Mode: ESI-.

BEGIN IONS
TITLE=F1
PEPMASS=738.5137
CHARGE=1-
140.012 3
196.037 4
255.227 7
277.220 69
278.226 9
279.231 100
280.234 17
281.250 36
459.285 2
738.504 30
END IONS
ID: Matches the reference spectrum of PE 36:4: C41H74NO8P, ion [M-H]-. Sum composition; the individual chains are not resolved. Belongs to phosphatidylethanolamine. Elutes at 246 s. Collision energy 20.
Assigned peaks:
- 738.504 = C41H73NO8P- (precursor)
- 281.250 = C18H33O2-
- 279.231 = C18H31O2-
- 277.220 = C18H29O2-
- 196.037 = C5H11NO5P-
- 140.012 = C2H7NO4P-

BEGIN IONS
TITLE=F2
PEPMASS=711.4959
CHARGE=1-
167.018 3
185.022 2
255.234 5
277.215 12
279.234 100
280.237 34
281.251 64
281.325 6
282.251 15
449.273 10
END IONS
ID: Likely formula C40H73O8P ([M-H]-, ion C40H72O8P-). Class: Glycerophospholipids. Elutes at 246 s. Collision energy 20.
Chance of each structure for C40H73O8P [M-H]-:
- CCCCCC=CCC=CCCCCCCCC(=O)OCC(COP(=O)(O)OC)OC(=O)CCCCCCCC=CCCCCCCCC (in silico) (10%)
- CCCCCC=CCC=CCCCCCCCCCC(=O)OC(COC(=O)CCCCCCCC=CCCCCCC)COP(=O)(O)OC (4%)
- CCCCCC=CCC=CCCCCCCCC(=O)OC(COC(=O)CCCCCCCC=CCCCCCCC)COP(=O)(O)OCC (3%)
- something else (83%)
Assigned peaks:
- 281.325 = C20H41-
- 281.251 = C18H33O2-
- 279.234 = C18H31O2-
- 255.234 = C16H31O2-

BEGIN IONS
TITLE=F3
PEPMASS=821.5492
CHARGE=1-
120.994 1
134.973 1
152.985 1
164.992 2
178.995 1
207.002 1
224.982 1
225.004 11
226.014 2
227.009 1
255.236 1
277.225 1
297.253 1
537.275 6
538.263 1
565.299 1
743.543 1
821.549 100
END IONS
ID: Composition C43H81O12S-; not identified further. Class: Glycerolipids. Elutes at 248 s. Collision energy 20.
Assigned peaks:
- 821.549 = C43H81O12S- (precursor)
- 537.275 = C25H45O10S-
- 255.236 = C16H31O2-
- 152.985 = C3H5O5S-

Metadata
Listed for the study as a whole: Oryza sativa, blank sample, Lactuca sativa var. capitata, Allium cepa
Acquired on: Waters Xevo G2 Q-Tof
Run details: tissue: leaf, stem; organism: Basella alba; growth med: soil (promix and vermiculite)
Project: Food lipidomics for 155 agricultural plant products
